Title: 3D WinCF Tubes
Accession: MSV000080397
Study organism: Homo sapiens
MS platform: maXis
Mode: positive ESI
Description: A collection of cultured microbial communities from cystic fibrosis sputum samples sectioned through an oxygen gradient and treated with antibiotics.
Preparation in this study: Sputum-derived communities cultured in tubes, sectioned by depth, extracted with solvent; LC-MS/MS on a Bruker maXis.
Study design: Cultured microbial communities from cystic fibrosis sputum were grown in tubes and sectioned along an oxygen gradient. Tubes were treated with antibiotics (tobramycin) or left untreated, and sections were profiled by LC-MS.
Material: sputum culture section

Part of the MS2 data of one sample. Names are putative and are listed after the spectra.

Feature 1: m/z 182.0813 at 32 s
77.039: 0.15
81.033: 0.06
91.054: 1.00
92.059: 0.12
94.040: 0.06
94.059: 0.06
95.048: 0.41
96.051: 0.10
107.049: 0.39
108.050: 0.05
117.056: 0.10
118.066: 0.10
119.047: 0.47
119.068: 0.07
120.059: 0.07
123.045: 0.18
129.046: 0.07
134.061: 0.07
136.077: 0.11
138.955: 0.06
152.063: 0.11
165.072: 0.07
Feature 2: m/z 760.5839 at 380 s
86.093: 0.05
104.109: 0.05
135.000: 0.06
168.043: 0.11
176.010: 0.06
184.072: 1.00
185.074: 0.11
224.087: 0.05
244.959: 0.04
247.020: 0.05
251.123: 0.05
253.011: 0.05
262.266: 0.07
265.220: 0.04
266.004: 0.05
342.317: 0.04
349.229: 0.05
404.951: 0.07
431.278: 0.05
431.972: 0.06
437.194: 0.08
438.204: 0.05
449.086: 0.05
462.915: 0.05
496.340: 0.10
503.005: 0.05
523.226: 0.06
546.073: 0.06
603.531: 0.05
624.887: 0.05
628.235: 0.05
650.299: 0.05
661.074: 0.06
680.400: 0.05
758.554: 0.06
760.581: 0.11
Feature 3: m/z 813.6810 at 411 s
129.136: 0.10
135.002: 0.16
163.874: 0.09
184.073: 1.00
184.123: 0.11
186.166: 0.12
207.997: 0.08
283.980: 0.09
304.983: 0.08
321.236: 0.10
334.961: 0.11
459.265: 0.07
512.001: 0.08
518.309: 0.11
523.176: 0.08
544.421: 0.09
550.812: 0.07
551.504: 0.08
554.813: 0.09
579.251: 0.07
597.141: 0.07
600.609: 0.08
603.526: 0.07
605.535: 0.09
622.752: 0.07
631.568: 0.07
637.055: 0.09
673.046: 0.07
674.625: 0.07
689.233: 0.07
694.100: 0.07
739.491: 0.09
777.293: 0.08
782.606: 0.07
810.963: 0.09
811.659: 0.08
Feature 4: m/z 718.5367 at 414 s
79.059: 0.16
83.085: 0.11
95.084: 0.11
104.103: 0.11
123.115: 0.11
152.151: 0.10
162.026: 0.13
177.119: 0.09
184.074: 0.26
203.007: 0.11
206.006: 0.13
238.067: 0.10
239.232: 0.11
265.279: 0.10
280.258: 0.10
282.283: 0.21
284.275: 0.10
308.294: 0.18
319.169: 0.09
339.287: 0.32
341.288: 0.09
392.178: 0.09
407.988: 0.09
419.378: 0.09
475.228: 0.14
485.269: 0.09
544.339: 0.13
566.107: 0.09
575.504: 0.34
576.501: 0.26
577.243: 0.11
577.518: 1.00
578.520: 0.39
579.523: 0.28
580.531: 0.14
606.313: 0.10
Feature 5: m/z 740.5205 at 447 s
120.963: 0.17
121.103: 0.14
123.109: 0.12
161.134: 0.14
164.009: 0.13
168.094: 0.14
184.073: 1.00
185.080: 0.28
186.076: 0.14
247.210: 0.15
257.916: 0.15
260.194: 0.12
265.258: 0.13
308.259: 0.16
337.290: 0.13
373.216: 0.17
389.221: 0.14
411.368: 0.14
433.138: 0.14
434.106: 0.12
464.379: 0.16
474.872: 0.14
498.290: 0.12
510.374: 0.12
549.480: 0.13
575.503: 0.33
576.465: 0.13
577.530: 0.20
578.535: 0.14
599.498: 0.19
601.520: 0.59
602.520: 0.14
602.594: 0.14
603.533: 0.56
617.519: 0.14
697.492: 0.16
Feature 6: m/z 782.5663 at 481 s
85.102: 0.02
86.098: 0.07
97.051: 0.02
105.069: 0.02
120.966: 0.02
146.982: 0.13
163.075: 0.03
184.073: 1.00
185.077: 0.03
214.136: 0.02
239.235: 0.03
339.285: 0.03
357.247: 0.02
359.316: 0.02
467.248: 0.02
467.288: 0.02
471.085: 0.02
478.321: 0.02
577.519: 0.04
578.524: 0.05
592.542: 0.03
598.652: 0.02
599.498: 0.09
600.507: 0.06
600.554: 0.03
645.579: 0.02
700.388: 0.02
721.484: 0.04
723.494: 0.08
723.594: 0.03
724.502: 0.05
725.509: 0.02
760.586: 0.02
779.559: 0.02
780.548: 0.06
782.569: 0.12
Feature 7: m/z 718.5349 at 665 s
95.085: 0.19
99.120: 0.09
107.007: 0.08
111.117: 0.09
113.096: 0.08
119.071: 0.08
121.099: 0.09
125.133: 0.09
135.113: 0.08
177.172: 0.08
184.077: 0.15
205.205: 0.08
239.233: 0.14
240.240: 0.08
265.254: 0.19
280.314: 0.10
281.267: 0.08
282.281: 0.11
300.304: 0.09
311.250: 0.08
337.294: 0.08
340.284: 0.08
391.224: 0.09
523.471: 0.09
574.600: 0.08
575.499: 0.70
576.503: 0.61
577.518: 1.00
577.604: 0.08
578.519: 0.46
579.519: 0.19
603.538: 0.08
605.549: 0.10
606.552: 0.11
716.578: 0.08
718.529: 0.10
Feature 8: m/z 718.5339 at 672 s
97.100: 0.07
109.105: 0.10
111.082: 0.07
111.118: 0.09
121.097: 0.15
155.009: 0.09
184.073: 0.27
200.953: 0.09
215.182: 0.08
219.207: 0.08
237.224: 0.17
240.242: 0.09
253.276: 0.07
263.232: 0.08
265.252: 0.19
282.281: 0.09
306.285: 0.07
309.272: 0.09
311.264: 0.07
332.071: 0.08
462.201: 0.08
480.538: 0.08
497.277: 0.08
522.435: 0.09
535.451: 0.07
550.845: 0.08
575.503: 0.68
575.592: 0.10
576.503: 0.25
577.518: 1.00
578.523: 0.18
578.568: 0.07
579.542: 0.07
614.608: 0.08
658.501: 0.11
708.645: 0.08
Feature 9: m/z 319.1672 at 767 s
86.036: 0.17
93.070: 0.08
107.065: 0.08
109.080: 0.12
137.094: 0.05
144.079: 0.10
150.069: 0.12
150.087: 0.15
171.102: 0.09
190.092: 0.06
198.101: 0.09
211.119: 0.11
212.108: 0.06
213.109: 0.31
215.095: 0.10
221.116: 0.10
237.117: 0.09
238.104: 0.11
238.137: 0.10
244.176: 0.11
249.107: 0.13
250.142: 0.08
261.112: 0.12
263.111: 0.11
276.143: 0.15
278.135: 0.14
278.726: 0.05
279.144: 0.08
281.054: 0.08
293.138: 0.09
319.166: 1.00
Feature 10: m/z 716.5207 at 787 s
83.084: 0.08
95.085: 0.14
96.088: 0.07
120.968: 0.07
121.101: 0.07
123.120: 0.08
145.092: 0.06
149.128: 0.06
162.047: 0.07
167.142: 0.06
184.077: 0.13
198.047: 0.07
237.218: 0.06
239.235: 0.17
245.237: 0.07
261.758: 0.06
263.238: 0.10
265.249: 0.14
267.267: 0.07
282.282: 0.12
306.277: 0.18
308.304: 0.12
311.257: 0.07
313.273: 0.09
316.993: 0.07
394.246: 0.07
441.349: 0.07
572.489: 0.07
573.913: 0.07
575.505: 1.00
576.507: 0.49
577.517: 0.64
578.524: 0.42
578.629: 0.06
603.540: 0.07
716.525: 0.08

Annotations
1 (182.0813): The ion is C9H12NO3+. Likely class: Carboxylic acids and derivatives.
Fragment ions: 77.039 C6H5+ | 81.033 C5H5O+ | 91.054 C7H7+ | 95.048 C6H7O+ | 107.049 C7H7O+ | 118.066 C8H8N+ | 123.045 C7H7O2+
2 (760.5839): phosphatidylcholine; PC 34:1; C42H82NO8P; [M+H]+.
Fragment ions: 176.010 C5H7NO4P+ | 342.317 C24H40N+ | 496.340 C24H51NO7P+ | 603.531 C39H71O4+ | 760.581 C42H83NO8P+ (precursor)
3 (813.6810): Level 3: SM 42:2;O2 | C47H93N2O6P | [M+H]+.
Fragment ions: 600.609 C41H78NO+
4 (718.5367): The ion is C39H77NO8P+. Likely class: Glycerophospholipids.
Fragment ions: 83.085 C6H11+ | 95.084 C7H11+ | 308.294 C20H38NO+ | 319.169 C22H23O2+ | 339.287 C21H39O3+ | 575.504 C37H67O4+ | 577.518 C37H69O4+ | 580.531 C36H70NO4+
5 (740.5205): Ion formula probably C41H75NO8P+. Likely class: Glycerophospholipids.
Fragment ions: 164.009 C4H7NO4P+ | 185.080 C9H13O4+ | 308.259 C19H34NO2+ | 337.290 C25H37+ | 373.216 C26H29O2+ | 389.221 C23H34O3P+ | 575.503 C37H67O4+ | 599.498 C39H67O4+ | 601.520 C39H69O4+ | 603.533 C39H71O4+
6 (782.5663): The ion is C42H82NNaO8P+. Likely class: Glycerophospholipids.
Fragment ions: 146.982 C2H5NaO4P+ | 723.494 C39H73NaO8P+ | 782.569 C42H82NNaO8P+ (precursor)
7 (718.5349): The ion is C39H77NO8P+. Likely class: Glycerophospholipids.
Fragment ions: 95.085 C7H11+ | 111.117 C8H15+ | 113.096 C7H13O+ | 119.071 C5H11O3+ | 125.133 C9H17+ | 265.254 C18H33O+ | 340.284 C20H38NO3+ | 523.471 C33H63O4+ | 575.499 C37H67O4+ | 577.518 C37H69O4+ | 718.529 C39H77NO8P+ (precursor)
8 (718.5339): The ion is C39H77NO8P+. Likely class: Glycerophospholipids.
Fragment ions: 97.100 C7H13+ | 155.009 C3H8O5P+ | 265.252 C18H33O+ | 575.503 C37H67O4+ | 577.518 C37H69O4+
9 (319.1672): No annotation.
10 (716.5207): The ion is C39H75NO8P+. Likely class: Glycerophospholipids.
Fragment ions: 83.084 C6H11+ | 95.085 C7H11+ | 120.968 C2H2O4P+ | 121.101 C9H13+ | 167.142 C11H19O+ | 237.218 C16H29O+ | 239.235 C16H31O+ | 263.238 C18H31O+ | 267.267 C18H35O+ | 306.277 C20H36NO+ | 311.257 C19H35O3+ | 313.273 C19H37O3+ | 441.349 C26H50O3P+ | 575.505 C37H67O4+ | 577.517 C37H69O4+ | 716.525 C39H75NO8P+ (precursor)
